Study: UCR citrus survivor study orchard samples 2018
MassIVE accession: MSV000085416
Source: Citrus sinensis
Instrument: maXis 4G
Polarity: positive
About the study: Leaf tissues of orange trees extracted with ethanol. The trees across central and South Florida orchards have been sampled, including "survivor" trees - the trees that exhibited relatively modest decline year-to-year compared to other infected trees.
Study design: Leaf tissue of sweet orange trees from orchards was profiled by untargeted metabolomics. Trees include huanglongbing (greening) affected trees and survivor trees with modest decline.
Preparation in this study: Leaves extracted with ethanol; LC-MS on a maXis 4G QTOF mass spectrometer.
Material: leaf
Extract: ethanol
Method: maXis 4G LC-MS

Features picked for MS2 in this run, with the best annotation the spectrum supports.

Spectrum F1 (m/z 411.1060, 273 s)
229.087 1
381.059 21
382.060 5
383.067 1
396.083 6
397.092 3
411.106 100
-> Likely formula C20H20O8 ([M+Na]+, ion C20H20NaO8+). Likely class: Flavonoids. (p = 0.97).
Peak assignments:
  m/z 381.059 C18H14NaO8+ (loss of C2H6)
  m/z 396.083 C19H17NaO8+•
  m/z 397.092 C19H18NaO8+ (loss of CH2)
  m/z 411.106 precursor

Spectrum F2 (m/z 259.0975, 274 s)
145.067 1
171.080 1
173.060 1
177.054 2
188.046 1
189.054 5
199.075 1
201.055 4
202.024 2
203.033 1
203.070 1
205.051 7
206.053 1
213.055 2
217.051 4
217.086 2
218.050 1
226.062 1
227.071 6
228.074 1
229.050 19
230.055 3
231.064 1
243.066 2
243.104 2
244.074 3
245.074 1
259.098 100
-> Likely formula C15H14O4 ([M+H]+, ion C15H15O4+). Likely class: Coumarins and derivatives. (p = 0.91).
Peak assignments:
  m/z 171.080 C12H11O+ (loss of C3H4O3)
  m/z 173.060 C11H9O2+ (loss of C4H6O2)
  m/z 177.054 C10H9O3+ (loss of C5H6O)
  m/z 189.054 C11H9O3+ (loss of C4H6O)
  m/z 199.075 C13H11O2+ (loss of C2H4O2)
  m/z 201.055 C12H9O3+ (loss of C3H6O)
  m/z 203.033 C11H7O4+ (loss of C4H8)
  m/z 203.070 C12H11O3+ (loss of C3H4O)
  m/z 213.055 C13H9O3+ (loss of C2H6O)
  m/z 217.086 C13H13O3+ (loss of C2H2O)
  m/z 227.071 C14H11O3+ (loss of CH4O)
  m/z 229.050 C13H9O4+ (loss of C2H6)
  m/z 231.064 C13H11O4+ (loss of C2H4)
  m/z 243.066 C14H11O4+ (loss of CH4)
  m/z 244.074 C14H12O4+•
  m/z 259.098 precursor
Structure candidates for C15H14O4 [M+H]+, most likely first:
  0.24 Xanthoxyletin, COc1c2c(cc3oc(=O)ccc13)OC(C)(C)C=C2
  0.07 5-Methoxyseselin, COc1cc2c(c3oc(=O)ccc13)C=CC(C)(C)O2
  0.69 not listed

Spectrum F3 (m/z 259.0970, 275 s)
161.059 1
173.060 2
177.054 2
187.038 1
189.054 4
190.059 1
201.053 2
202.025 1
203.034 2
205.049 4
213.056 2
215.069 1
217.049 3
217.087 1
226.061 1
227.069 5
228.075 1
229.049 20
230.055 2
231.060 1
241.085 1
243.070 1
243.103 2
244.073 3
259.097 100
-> Likely formula C15H14O4 ([M+H]+, ion C15H15O4+). (p = 0.90).
Peak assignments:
  m/z 161.059 C10H9O2+ (loss of C5H6O2)
  m/z 173.060 C11H9O2+ (loss of C4H6O2)
  m/z 187.038 C11H7O3+ (loss of C4H8O)
  m/z 189.054 C11H9O3+ (loss of C4H6O)
  m/z 203.034 C11H7O4+ (loss of C4H8)
  m/z 205.049 C11H9O4+ (loss of C4H6)
  m/z 213.056 C13H9O3+ (loss of C2H6O)
  m/z 217.049 C12H9O4+ (loss of C3H6)
  m/z 217.087 C13H13O3+ (loss of C2H2O)
  m/z 227.069 C14H11O3+ (loss of CH4O)
  m/z 229.049 C13H9O4+ (loss of C2H6)
  m/z 241.085 C15H13O3+ (loss of H2O)
  m/z 244.073 C14H12O4+•
  m/z 259.097 precursor
Structure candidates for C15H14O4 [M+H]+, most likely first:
  0.24 Xanthoxyletin, COc1c2c(cc3oc(=O)ccc13)OC(C)(C)C=C2
  0.07 5-Methoxyseselin, COc1cc2c(c3oc(=O)ccc13)C=CC(C)(C)O2
  0.69 not listed

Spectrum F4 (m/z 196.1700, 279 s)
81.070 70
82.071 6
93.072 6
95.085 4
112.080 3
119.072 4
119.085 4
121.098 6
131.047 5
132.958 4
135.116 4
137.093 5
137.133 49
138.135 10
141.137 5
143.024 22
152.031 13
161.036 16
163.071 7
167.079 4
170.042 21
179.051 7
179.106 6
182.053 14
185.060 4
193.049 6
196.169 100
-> Composition C12H22NO+; not identified further. (p = 0.95).
Peak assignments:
  m/z 81.070 C6H9+ (loss of C6H13NO)
  m/z 95.085 C7H11+ (loss of C5H11NO)
  m/z 119.085 C9H11+ (loss of C3H11NO)
  m/z 137.133 C10H17+ (loss of C2H5NO)
  m/z 196.169 precursor

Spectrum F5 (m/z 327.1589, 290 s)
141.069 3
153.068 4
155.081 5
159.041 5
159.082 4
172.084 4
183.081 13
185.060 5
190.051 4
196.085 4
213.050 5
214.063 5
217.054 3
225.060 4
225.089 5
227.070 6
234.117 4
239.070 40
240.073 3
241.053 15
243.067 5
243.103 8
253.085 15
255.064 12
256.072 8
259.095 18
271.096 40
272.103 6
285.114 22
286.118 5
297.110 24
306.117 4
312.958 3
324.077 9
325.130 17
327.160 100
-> Likely formula C20H22O4 ([M+H]+, ion C20H23O4+). (p = 0.95).
Peak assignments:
  m/z 141.069 C11H9+ (loss of C9H14O4)
  m/z 183.081 C13H11O+ (loss of C7H12O3)
  m/z 185.060 C12H9O2+ (loss of C8H14O2)
  m/z 214.063 C13H10O3+•
  m/z 227.070 C14H11O3+ (loss of C6H12O)
  m/z 239.070 C15H11O3+ (loss of C5H12O)
  m/z 243.067 C14H11O4+ (loss of C6H12)
  m/z 253.085 C16H13O3+ (loss of C4H10O)
  m/z 255.064 C15H11O4+ (loss of C5H12)
  m/z 256.072 C15H12O4+•
  m/z 259.095 C15H15O4+ (loss of C5H8)
  m/z 271.096 C16H15O4+ (loss of C4H8)
  m/z 327.160 precursor
Structure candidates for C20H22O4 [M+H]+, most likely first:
  0.29 Dentatin, C=CC(C)(C)c1c2c(c(OC)c3ccc(=O)oc13)C=CC(C)(C)O2
  0.17 C=CC(C)(C)c1c(OC)c2c(c3ccc(=O)oc13)OC(C)(C)C=C2
  0.54 not listed

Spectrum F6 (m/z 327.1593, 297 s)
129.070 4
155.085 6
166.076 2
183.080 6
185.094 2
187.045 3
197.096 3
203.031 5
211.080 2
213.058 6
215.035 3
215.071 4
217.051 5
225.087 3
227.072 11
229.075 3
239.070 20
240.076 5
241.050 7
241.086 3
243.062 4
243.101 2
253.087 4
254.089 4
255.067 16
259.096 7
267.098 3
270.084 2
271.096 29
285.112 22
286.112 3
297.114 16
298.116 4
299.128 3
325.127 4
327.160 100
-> Likely formula C20H22O4 ([M+H]+, ion C20H23O4+). (p = 0.96).
Peak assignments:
  m/z 129.070 C10H9+ (loss of C10H14O4)
  m/z 155.085 C12H11+ (loss of C8H12O4)
  m/z 183.080 C13H11O+ (loss of C7H12O3)
  m/z 197.096 C14H13O+ (loss of C6H10O3)
  m/z 215.035 C12H7O4+ (loss of C8H16)
  m/z 215.071 C13H11O3+ (loss of C7H12O)
  m/z 217.051 C12H9O4+ (loss of C8H14)
  m/z 227.072 C14H11O3+ (loss of C6H12O)
  m/z 239.070 C15H11O3+ (loss of C5H12O)
  m/z 241.050 C14H9O4+ (loss of C6H14)
  m/z 241.086 C15H13O3+ (loss of C5H10O)
  m/z 243.101 C15H15O3+ (loss of C5H8O)
  m/z 253.087 C16H13O3+ (loss of C4H10O)
  m/z 259.096 C15H15O4+ (loss of C5H8)
  m/z 271.096 C16H15O4+ (loss of C4H8)
  m/z 285.112 C17H17O4+ (loss of C3H6)
  m/z 299.128 C18H19O4+ (loss of C2H4)
  m/z 327.160 precursor
Structure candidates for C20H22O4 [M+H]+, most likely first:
  0.29 Dentatin, C=CC(C)(C)c1c2c(c(OC)c3ccc(=O)oc13)C=CC(C)(C)O2
  0.17 C=CC(C)(C)c1c(OC)c2c(c3ccc(=O)oc13)OC(C)(C)C=C2
  0.54 not listed

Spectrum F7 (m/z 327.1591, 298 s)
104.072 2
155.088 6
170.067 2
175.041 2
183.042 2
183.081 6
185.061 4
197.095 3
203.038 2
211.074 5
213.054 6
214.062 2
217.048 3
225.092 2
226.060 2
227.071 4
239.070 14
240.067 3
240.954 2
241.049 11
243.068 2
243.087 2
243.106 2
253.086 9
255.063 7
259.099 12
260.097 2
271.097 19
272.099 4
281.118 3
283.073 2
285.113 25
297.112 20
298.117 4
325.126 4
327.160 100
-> Likely formula C20H22O4 ([M+H]+, ion C20H23O4+). (p = 0.97).
Peak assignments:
  m/z 183.081 C13H11O+ (loss of C7H12O3)
  m/z 197.095 C14H13O+ (loss of C6H10O3)
  m/z 213.054 C13H9O3+ (loss of C7H14O)
  m/z 227.071 C14H11O3+ (loss of C6H12O)
  m/z 239.070 C15H11O3+ (loss of C5H12O)
  m/z 241.049 C14H9O4+ (loss of C6H14)
  m/z 253.086 C16H13O3+ (loss of C4H10O)
  m/z 271.097 C16H15O4+ (loss of C4H8)
  m/z 281.118 C18H17O3+ (loss of C2H6O)
  m/z 285.113 C17H17O4+ (loss of C3H6)
  m/z 297.112 C18H17O4+ (loss of C2H6)
  m/z 327.160 precursor
Structure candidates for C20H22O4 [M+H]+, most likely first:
  0.29 Dentatin, C=CC(C)(C)c1c2c(c(OC)c3ccc(=O)oc13)C=CC(C)(C)O2
  0.17 C=CC(C)(C)c1c(OC)c2c(c3ccc(=O)oc13)OC(C)(C)C=C2
  0.54 not listed

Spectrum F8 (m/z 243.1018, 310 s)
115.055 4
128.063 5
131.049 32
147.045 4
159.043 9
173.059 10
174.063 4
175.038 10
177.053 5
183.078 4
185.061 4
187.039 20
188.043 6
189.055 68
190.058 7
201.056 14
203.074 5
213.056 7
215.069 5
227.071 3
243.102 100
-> Composition C15H15O3+; not identified further. Likely class: Coumarins and derivatives. (p = 1.00).
Peak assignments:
  m/z 115.055 C9H7+ (loss of C6H8O3)
  m/z 131.049 C9H7O+ (loss of C6H8O2)
  m/z 147.045 C9H7O2+ (loss of C6H8O)
  m/z 159.043 C10H7O2+ (loss of C5H8O)
  m/z 173.059 C11H9O2+ (loss of C4H6O)
  m/z 175.038 C10H7O3+ (loss of C5H8)
  m/z 185.061 C12H9O2+ (loss of C3H6O)
  m/z 187.039 C11H7O3+ (loss of C4H8)
  m/z 189.055 C11H9O3+ (loss of C4H6)
  m/z 227.071 C14H11O3+ (loss of CH4)
  m/z 243.102 precursor

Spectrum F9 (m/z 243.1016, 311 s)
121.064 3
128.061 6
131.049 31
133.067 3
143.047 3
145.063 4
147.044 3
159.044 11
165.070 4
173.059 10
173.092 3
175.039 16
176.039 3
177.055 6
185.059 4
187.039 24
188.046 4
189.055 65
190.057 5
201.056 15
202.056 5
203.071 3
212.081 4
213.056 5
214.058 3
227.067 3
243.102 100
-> Composition C15H15O3+; not identified further. Likely class: Coumarins and derivatives. (p = 1.00).
Peak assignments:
  m/z 121.064 C8H9O+ (loss of C7H6O2)
  m/z 131.049 C9H7O+ (loss of C6H8O2)
  m/z 147.044 C9H7O2+ (loss of C6H8O)
  m/z 159.044 C10H7O2+ (loss of C5H8O)
  m/z 165.070 C13H9+ (loss of C2H6O3)
  m/z 173.059 C11H9O2+ (loss of C4H6O)
  m/z 175.039 C10H7O3+ (loss of C5H8)
  m/z 177.055 C10H9O3+ (loss of C5H6)
  m/z 187.039 C11H7O3+ (loss of C4H8)
  m/z 189.055 C11H9O3+ (loss of C4H6)
  m/z 203.071 C12H11O3+ (loss of C3H4)
  m/z 213.056 C13H9O3+ (loss of C2H6)
  m/z 243.102 precursor

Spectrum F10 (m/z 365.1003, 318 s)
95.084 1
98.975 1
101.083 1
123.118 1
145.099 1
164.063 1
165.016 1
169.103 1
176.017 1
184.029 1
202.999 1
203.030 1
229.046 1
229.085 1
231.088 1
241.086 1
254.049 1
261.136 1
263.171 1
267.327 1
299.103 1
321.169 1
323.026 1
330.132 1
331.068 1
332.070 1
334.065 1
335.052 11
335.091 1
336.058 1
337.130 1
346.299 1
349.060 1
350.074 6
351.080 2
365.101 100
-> Likely formula C19H18O6 ([M+Na]+, ion C19H18NaO6+). (p = 0.90).
Peak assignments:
  m/z 165.016 C6H6NaO4+
  m/z 229.046 C11H10NaO4+ (loss of C8H8O2)
  m/z 229.085 C12H14NaO3+ (loss of C7H4O3)
  m/z 241.086 C15H13O3+ (loss of C4H5NaO3)
  m/z 335.052 C17H12NaO6+ (loss of C2H6)
  m/z 350.074 C18H15NaO6+•
  m/z 365.101 precursor

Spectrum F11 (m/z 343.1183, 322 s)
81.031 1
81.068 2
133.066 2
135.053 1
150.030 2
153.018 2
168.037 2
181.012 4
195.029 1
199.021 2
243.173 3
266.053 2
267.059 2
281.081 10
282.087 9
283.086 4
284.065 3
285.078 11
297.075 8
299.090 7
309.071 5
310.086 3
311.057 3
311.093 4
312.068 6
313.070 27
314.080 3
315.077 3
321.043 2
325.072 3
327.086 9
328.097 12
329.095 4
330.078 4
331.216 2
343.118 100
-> [M+H]+ of C19H18O6: Scutellarein tetramethyl ether, COc1ccc(-c2cc(=O)c3c(OC)c(OC)c(OC)cc3o2)cc1, or an isomer much like it. Likely class: Flavonoids. (p = 0.96).
Peak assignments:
  m/z 133.066 C9H9O+
  m/z 153.018 C7H5O4+ (loss of C12H14O2)
  m/z 181.012 C8H5O5+ (loss of C11H14O)
  m/z 195.029 C9H7O5+ (loss of C10H12O)
  m/z 281.081 C17H13O4+ (loss of C2H6O2)
  m/z 282.087 C17H14O4+•
  m/z 297.075 C17H13O5+ (loss of C2H6O)
  m/z 299.090 C17H15O5+ (loss of C2H4O)
  m/z 311.093 C18H15O5+ (loss of CH4O)
  m/z 313.070 C17H13O6+ (loss of C2H6)
  m/z 314.080 C17H14O6+•
  m/z 327.086 C18H15O6+ (loss of CH4)
  m/z 343.118 precursor
Structure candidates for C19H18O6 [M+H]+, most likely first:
  0.48 Scutellarein tetramethyl ether, COc1ccc(-c2cc(=O)c3c(OC)c(OC)c(OC)cc3o2)cc1
  0.52 not listed

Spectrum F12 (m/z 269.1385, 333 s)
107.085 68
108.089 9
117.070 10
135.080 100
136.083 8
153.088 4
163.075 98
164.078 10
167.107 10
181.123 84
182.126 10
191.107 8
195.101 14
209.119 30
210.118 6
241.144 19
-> Composition C14H21O5+; not identified further. (p = 1.00).
Peak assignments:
  m/z 107.085 C8H11+ (loss of C6H10O5)
  m/z 117.070 C9H9+ (loss of C5H12O5)
  m/z 135.080 C9H11O+ (loss of C5H10O4)
  m/z 163.075 C10H11O2+ (loss of C4H10O3)
  m/z 167.107 C10H15O2+ (loss of C4H6O3)
  m/z 181.123 C11H17O2+ (loss of C3H4O3)
  m/z 191.107 C12H15O2+ (loss of C2H6O3)
  m/z 195.101 C11H15O3+ (loss of C3H6O2)
  m/z 241.144 C13H21O4+ (loss of CO)

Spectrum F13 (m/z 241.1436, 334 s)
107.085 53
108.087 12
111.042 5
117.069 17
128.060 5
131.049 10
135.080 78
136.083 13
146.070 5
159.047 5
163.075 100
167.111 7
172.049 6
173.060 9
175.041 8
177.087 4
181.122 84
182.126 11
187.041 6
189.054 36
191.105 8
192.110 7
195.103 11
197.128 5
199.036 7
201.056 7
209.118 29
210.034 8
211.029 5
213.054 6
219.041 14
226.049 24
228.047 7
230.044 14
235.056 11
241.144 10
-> Likely formula C13H20O4 ([M+H]+, ion C13H21O4+). (p = 0.92).
Peak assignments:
  m/z 107.085 C8H11+ (loss of C5H10O4)
  m/z 117.069 C9H9+ (loss of C4H12O4)
  m/z 131.049 C9H7O+ (loss of C4H14O3)
  m/z 135.080 C9H11O+ (loss of C4H10O3)
  m/z 163.075 C10H11O2+ (loss of C3H10O2)
  m/z 181.122 C11H17O2+ (loss of C2H4O2)
  m/z 209.118 C12H17O3+ (loss of CH4O)
  m/z 241.144 precursor

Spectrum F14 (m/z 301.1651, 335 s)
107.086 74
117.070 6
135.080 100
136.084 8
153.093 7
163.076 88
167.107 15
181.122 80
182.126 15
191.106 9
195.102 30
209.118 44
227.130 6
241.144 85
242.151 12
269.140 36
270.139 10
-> Likely formula C15H24O6 ([M+H]+, ion C15H25O6+). (p = 0.97).
Peak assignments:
  m/z 107.086 C8H11+ (loss of C7H14O6)
  m/z 117.070 C9H9+ (loss of C6H16O6)
  m/z 135.080 C9H11O+ (loss of C6H14O5)
  m/z 163.076 C10H11O2+ (loss of C5H14O4)
  m/z 167.107 C10H15O2+ (loss of C5H10O4)
  m/z 181.122 C11H17O2+ (loss of C4H8O4)
  m/z 191.106 C12H15O2+ (loss of C3H10O4)
  m/z 195.102 C11H15O3+ (loss of C4H10O3)
  m/z 209.118 C12H17O3+ (loss of C3H8O3)
  m/z 241.144 C13H21O4+ (loss of C2H4O2)
  m/z 269.140 C14H21O5+ (loss of CH4O)

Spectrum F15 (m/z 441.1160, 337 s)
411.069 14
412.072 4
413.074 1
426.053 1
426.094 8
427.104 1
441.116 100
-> Likely formula C21H22O9 ([M+Na]+, ion C21H22NaO9+). Likely class: Flavonoids. (p = 0.97).
Peak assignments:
  m/z 411.069 C19H16NaO9+ (loss of C2H6)
  m/z 426.094 C20H19NaO9+•
  m/z 441.116 precursor
Structure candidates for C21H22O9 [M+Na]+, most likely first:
  0.16 Natsudaidain, COc1ccc(-c2oc3c(OC)c(OC)c(OC)c(OC)c3c(=O)c2O)cc1OC
  0.04 Gardenin A, COc1cc(-c2cc(=O)c3c(O)c(OC)c(OC)c(OC)c3o2)cc(OC)c1OC
  0.04 COc1ccc(-c2oc3c(OC)c(OC)c(OC)c(O)c3c(=O)c2OC)cc1OC
  0.76 not listed

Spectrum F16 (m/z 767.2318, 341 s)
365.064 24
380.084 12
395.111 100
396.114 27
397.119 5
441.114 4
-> Composition C40H40NaO14+; not identified further. Likely class: Flavonoids. (p = 1.00)

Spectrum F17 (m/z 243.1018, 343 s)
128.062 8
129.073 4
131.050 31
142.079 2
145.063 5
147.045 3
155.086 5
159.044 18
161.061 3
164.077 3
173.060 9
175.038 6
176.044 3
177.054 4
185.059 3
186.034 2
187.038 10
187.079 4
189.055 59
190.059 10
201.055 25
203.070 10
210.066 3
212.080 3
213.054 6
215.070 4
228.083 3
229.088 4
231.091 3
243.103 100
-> Composition C15H15O3+; not identified further. Likely class: Coumarins and derivatives. (p = 1.00).
Peak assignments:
  m/z 128.062 C10H8+•
  m/z 131.050 C9H7O+ (loss of C6H8O2)
  m/z 147.045 C9H7O2+ (loss of C6H8O)
  m/z 155.086 C12H11+ (loss of C3H4O3)
  m/z 159.044 C10H7O2+ (loss of C5H8O)
  m/z 161.061 C10H9O2+ (loss of C5H6O)
  m/z 173.060 C11H9O2+ (loss of C4H6O)
  m/z 177.054 C10H9O3+ (loss of C5H6)
  m/z 185.059 C12H9O2+ (loss of C3H6O)
  m/z 187.038 C11H7O3+ (loss of C4H8)
  m/z 189.055 C11H9O3+ (loss of C4H6)
  m/z 201.055 C12H9O3+ (loss of C3H6)
  m/z 203.070 C12H11O3+ (loss of C3H4)
  m/z 213.054 C13H9O3+ (loss of C2H6)
  m/z 215.070 C13H11O3+ (loss of C2H4)
  m/z 243.103 precursor

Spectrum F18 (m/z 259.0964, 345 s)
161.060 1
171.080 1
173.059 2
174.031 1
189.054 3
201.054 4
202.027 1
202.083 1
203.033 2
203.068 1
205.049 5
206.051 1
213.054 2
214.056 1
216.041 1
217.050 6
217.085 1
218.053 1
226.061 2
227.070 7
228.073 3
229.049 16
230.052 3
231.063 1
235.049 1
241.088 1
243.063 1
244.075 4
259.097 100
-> Likely formula C15H14O4 ([M+H]+, ion C15H15O4+). (p = 0.91).
Peak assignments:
  m/z 161.060 C10H9O2+ (loss of C5H6O2)
  m/z 171.080 C12H11O+ (loss of C3H4O3)
  m/z 173.059 C11H9O2+ (loss of C4H6O2)
  m/z 189.054 C11H9O3+ (loss of C4H6O)
  m/z 201.054 C12H9O3+ (loss of C3H6O)
  m/z 203.033 C11H7O4+ (loss of C4H8)
  m/z 205.049 C11H9O4+ (loss of C4H6)
  m/z 213.054 C13H9O3+ (loss of C2H6O)
  m/z 217.050 C12H9O4+ (loss of C3H6)
  m/z 217.085 C13H13O3+ (loss of C2H2O)
  m/z 227.070 C14H11O3+ (loss of CH4O)
  m/z 229.049 C13H9O4+ (loss of C2H6)
  m/z 259.097 precursor
Structure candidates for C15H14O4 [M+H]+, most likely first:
  0.24 Xanthoxyletin, COc1c2c(cc3oc(=O)ccc13)OC(C)(C)C=C2
  0.07 5-Methoxyseselin, COc1cc2c(c3oc(=O)ccc13)C=CC(C)(C)O2
  0.69 not listed
